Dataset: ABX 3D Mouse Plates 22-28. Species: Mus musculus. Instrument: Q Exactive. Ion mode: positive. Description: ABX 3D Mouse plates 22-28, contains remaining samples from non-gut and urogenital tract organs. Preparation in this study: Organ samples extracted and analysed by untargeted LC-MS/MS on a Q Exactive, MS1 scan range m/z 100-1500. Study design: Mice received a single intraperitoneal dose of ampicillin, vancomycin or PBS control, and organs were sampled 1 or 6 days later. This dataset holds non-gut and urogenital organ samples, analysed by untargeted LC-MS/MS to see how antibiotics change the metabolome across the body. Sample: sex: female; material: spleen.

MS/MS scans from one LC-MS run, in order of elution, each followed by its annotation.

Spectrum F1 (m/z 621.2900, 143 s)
Very strong (> 50 %):
70.0654 [C4H8N+]	187.1084 [C8H15N2O3+]	120.0809 [C8H10N+]
Strong (15–50 %):
84.0445 [C4H6NO+]
Medium (4–15 %):
84.0811 [C5H10N+]	86.0966 [C5H12N+]	110.0718 [C5H8N3+]	129.1028 [C6H13N2O+]	410.4288	372.0867	134.0804	401.2115	141.1017 [C7H13N2O+]	276.0136	70.9697	55.0571
Call: Ion C28H41N6O10+, likely [M+H]+ of C28H40N6O10; structure open. (p = 0.91)

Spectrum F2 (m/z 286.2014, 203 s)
Very strong (> 50 %):
85.0285 [C4H5O2+]
Strong (15–50 %):
286.2014 [C15H28NO4+ (precursor)]
Medium (4–15 %):
60.0813 [C3H10N+]	227.1301
Weak (≤ 4 %):
97.1014	177.0975
Call: The ion is C15H28NO4+. Class: Fatty Acyls. (p = 1.00)

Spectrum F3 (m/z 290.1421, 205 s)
Very strong (> 50 %):
290.1419 [C13H24NO4S+ (precursor)]	273.1157 [C13H21O4S+ loss of NH3]
Strong (15–50 %):
212.1106 [C11H18NOS+ loss of C2H6O3]	154.1228 [C9H16NO+]	93.0699 [C7H9+]	97.0107 [C5H5S+]	186.1489 [C10H20NO2+]	135.0807 [C9H11O+]	244.1366 [C12H22NO2S+ loss of CH2O2]	258.1165 [C12H20NO3S+ loss of CH4O]	132.0113 [C4H6NO2S+]	151.0575 [C9H11S+]	169.0684 [C9H13OS+]	76.0219 [C2H6NS+]	107.0854 [C8H11+]
Medium (4–15 %):
86.0062 [C3H4NS+]	109.1013 [C8H13+]	230.1211 [C11H20NO2S+ loss of C2H4O2]
Call: Ion C13H24NO4S+, likely [M+H]+ of C13H23NO4S; structure open. Class: Carboxylic acids and derivatives. (p = 0.99).
Ranked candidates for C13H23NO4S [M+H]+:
- COC(=O)CCCCCCCC1NC(C(=O)O)CS1 (in silico) (0.19)
- not listed (0.81)

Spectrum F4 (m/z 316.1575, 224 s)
Very strong (> 50 %):
316.1576 [C15H26NO4S+ (precursor)]
Strong (15–50 %):
132.0113 [C4H6NO2S+]	270.1533 [C14H24NO2S+ loss of CH2O2]	133.1014 [C10H13+]	298.1472 [C15H24NO3S+ loss of H2O]	81.0700 [C6H9+]
Medium (4–15 %):
86.0061 [C3H4NS+]	79.0546 [C6H7+]	159.1172 [C12H15+]	147.1169 [C11H15+]	177.1274 [C12H17O+]	194.1544 [C12H20NO+]	97.0106 [C5H5S+]	209.0992 [C12H17OS+]	122.0271 [C3H8NO2S+]	93.0702 [C7H9+]	67.0546 [C5H7+]	131.0858 [C10H11+]
Call: Ion C15H26NO4S+, likely [M+H]+ of C15H25NO4S; structure open. Class: Carboxylic acids and derivatives. (p = 0.77).
Ranked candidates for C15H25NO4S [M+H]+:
- O=C(O)CCCCCCC=CCCC1NC(C(=O)O)CS1 (in silico) (0.11)
- not listed (0.89)

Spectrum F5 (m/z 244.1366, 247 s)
Very strong (> 50 %):
244.1368 [C12H22NO2S+ (precursor)]	121.1012 [C9H13+]	93.0701 [C7H9+]	140.1436 [C9H18N+]	132.0115 [C4H6NO2S+]	81.0701 [C6H9+]	79.0545 [C6H7+]
Strong (15–50 %):
95.0857 [C7H11+]	67.0547 [C5H7+]	198.1317 [C11H20NS+ loss of CH2O2]	73.0110 [C3H5S+]	155.0890 [C9H15S+ loss of C3H7NO2]	86.0060 [C3H4NS+]	86.9901 [C3H3OS+]	85.0108 [C4H5S+]	56.0501 [C3H6N+]	58.9955 [C2H3S+]	55.0548 [C4H7+]
Call: The ion is C12H22NO2S+. (p = 0.98)

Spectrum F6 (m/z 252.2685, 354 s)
Very strong (> 50 %):
252.2690 [C17H34N+ (precursor)]	56.0500 [C3H6N+]
Medium (4–15 %):
95.0855 [C7H11+]	67.0545 [C5H7+]	81.0703 [C6H9+]	91.1228	94.0945	109.1007 [C8H13+]
Call: The ion is C17H34N+. (p = 0.99)

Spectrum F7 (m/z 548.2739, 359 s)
Very strong (> 50 %):
505.2326 [C25H39NaO7P+ loss of C2H5N]
Strong (15–50 %):
487.2227 [C25H37NaO6P+ loss of C2H7NO]	120.9660	195.0031 [C3H9NaO6P+]	506.2343	104.1068 [C5H14NO+]
Medium (4–15 %):
91.0545 [C7H7+]	548.2749 [C27H44NNaO7P+ (precursor)]	184.0727	88.0396 [C3H6NO2+]	105.0700 [C8H9+]	67.0547 [C5H7+]	79.0545 [C6H7+]	425.2673	176.9926 [C3H7NaO5P+]	81.0702 [C6H9+]	93.0700 [C7H9+]	407.2580
Call: The ion is C27H44NNaO7P+. (p = 0.96)

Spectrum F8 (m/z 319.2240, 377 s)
Very strong (> 50 %):
319.2244 [C18H32NaO3+ (precursor)]
Strong (15–50 %):
301.2139 [C18H30NaO2+ loss of H2O]
Medium (4–15 %):
272.8549	157.1561	283.8763
Call: The ion is C18H32NaO3+. (p = 0.92)

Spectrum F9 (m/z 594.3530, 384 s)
Very strong (> 50 %):
146.9818 [C2H5NaO4P+]
Strong (15–50 %):
86.0966 [C5H12N+]	535.2788 [C27H45NaO7P+ loss of C3H9N]
Medium (4–15 %):
411.2882	104.1072 [C5H14NO+]	389.3058 [C25H41O3+]	67.0547 [C5H7+]	95.0857 [C7H11+]	121.1010 [C9H13+]	81.0702 [C6H9+]
Weak (≤ 4 %):
133.1009	594.3530 [C30H54NNaO7P+ (precursor)]	566.1960	530.5560	390.3072	90.9669	79.0547
Call: [M+Na]+ of LPC 22:4, C30H54NO7P. (p = 0.93)

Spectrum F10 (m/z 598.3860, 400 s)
Very strong (> 50 %):
184.0734 [C5H15NO4P+]	104.1071 [C5H14NO+]
Strong (15–50 %):
86.0963 [C5H12N+]
Medium (4–15 %):
60.0813 [C3H10N+]	392.8930	491.0106
Weak (≤ 4 %):
78.9865
Call: Fragments are those of a lysophosphatidylcholine. Mass fits LPC 24:5, C32H56NO7P, as [M+H]+. Double-bond position and branching are not determined.

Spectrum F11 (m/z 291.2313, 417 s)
Very strong (> 50 %):
291.2320 [C19H31O2+ (precursor)]	135.1169 [C10H15+]	107.0857 [C8H11+]	93.0702 [C7H9+]	149.1327 [C11H17+]	121.1014 [C9H13+]	81.0702 [C6H9+]
Strong (15–50 %):
79.0545 [C6H7+]	95.0854 [C7H11+]	163.1490 [C12H19+]	133.1003
Medium (4–15 %):
67.0548 [C5H7+]	119.0858 [C9H11+]	147.1173 [C11H15+]	83.0859 [C6H11+]	259.2056 [C18H27O+ loss of CH4O]	69.0702 [C5H9+]	109.1012 [C8H13+]
Call: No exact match. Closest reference: FA 18:4 ethyl ester ([M+H]+ 305.2475), shifted by -14.0157 (-CH2). Ion C19H31O2+, neutral C19H30O2. Reads as one CH2 fewer (demethylated form or lower homolog). The scaffold is a hypothesis.

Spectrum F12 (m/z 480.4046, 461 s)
Very strong (> 50 %):
85.0286 [C4H5O2+]
Strong (15–50 %):
480.4042 [C29H54NO4+ (precursor)]
Medium (4–15 %):
60.0812 [C3H10N+]	83.0860 [C6H11+]	69.0702 [C5H9+]	144.1021 [C7H14NO2+]
Weak (≤ 4 %):
97.1012	144.9165	86.9853
Call: The ion is C29H54NO4+. (p = 0.98)

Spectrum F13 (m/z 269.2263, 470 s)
Very strong (> 50 %):
269.2264 [C20H29+ (precursor)]
Strong (15–50 %):
157.1014 [C12H13+]	171.1169 [C13H15+ loss of C7H14]
Medium (4–15 %):
185.1325 [C14H17+ loss of C6H12]	187.1484 [C14H19+ loss of C6H10]	131.0852 [C10H11+]	57.0702 [C4H9+]	95.0856 [C7H11+]	227.1797 [C17H23+ loss of C3H6]	158.1545	81.0700 [C6H9+]	145.1014 [C11H13+]	71.0859 [C5H11+]
Weak (≤ 4 %):
199.1472	69.0702 [C5H9+]	129.0701 [C10H9+]	213.1649 [C16H21+ loss of C4H8]	159.1172 [C12H15+]
Call: The ion is C20H29+. (p = 1.00)

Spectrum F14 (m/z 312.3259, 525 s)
Very strong (> 50 %):
312.3258 [C20H42NO+ (precursor)]
Weak (≤ 4 %):
57.0703 [C4H9+]	60.0813 [C3H10N+]	282.0533	73.0289	71.0859 [C5H11+]	67.0041
Call: The ion is C20H42NO+. (p = 0.98).
Ranked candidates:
- Icosanamide, CCCCCCCCCCCCCCCCCCCC(N)=O as [M+H]+ (0.16)
- trimethyl-(2-methyl-3-oxohexadecyl)azanium, CCCCCCCCCCCCCC(=O)C(C)C[N+](C)(C)C as [M]+ (0.03)
- not listed (0.81)

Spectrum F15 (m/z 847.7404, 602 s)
Very strong (> 50 %):
183.1380 [C11H19O2+]	95.0856 [C7H11+]	591.4994 [C37H67O5+]	57.0705 [C4H9+]
Strong (15–50 %):
81.0701 [C6H9+]	71.0859 [C5H11+]	109.1013 [C8H13+]	67.0547 [C5H7+]	169.1587 [C11H21O+]	551.5078	279.2317 [C18H31O2+]	251.2371 [C17H31O+]	121.1014 [C9H13+]	313.2734 [C19H37O3+]	69.0703 [C5H9+]	85.1014 [C6H13+]	83.0858 [C6H11+]	123.1170 [C9H15+]
Call: Best ion formula, uncertain: C53H99O7+. This ion alone may not settle the call. (p = 0.72)

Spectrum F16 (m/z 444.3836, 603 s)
Very strong (> 50 %):
444.3836 [C29H50NO2+ (precursor)]
Strong (15–50 %):
426.3716 [C29H48NO+ loss of H2O]
Medium (4–15 %):
58.0292 [C2H4NO+]	81.0702 [C6H9+]
Weak (≤ 4 %):
427.3673	95.0859 [C7H11+]	149.1329 [C11H17+]	109.1395	312.0797	358.3647	60.0448 [C2H6NO+]	83.1164	164.0750
Call: The ion is C29H50NO2+. (p = 0.99)

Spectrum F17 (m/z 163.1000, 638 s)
Very strong (> 50 %):
163.0981 [C8H11N4+ (precursor)]
Medium (4–15 %):
122.0710 [C6H8N3+ loss of C2H3N]	140.0818	105.0339	146.0716 [C8H8N3+ loss of NH3]
Weak (≤ 4 %):
103.9942
Call: The ion is C8H11N4+. (p = 0.90)

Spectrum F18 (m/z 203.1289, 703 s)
Very strong (> 50 %):
203.1296 [C11H15N4+ (precursor)]
Strong (15–50 %):
162.1032 [C9H12N3+ loss of C2H3N]	186.1030 [C11H12N3+ loss of NH3]	121.0759 [C7H9N2+ loss of C4H6N2]
Medium (4–15 %):
161.1073 [C10H13N2+ loss of CH2N2]	161.0824 [C8H9N4+ loss of C3H6]	162.0666	122.0712 [C6H8N3+ loss of C5H7N]	187.0984 [C10H11N4+ loss of CH4]	175.0981 [C9H11N4+ loss of C2H4]	82.0934	186.0648
Call: The ion is C11H15N4+. (p = 1.00)

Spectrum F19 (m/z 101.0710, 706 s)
Very strong (> 50 %):
59.0609 [C2H7N2+ loss of C2H2O]
Medium (4–15 %):
60.0448 [C2H6NO+ loss of C2H3N]	74.0967	101.0710 [C4H9N2O+ (precursor)]
Weak (≤ 4 %):
72.0811	58.0656	60.0812
Call: Ion C4H9N2O+, likely [M+H]+ of C4H8N2O; structure open. Class: Carboxylic acids and derivatives. (p = 0.91).
Ranked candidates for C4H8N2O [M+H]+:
- CC(=O)N(C)C=N (in silico) (0.20)
- not listed (0.80)
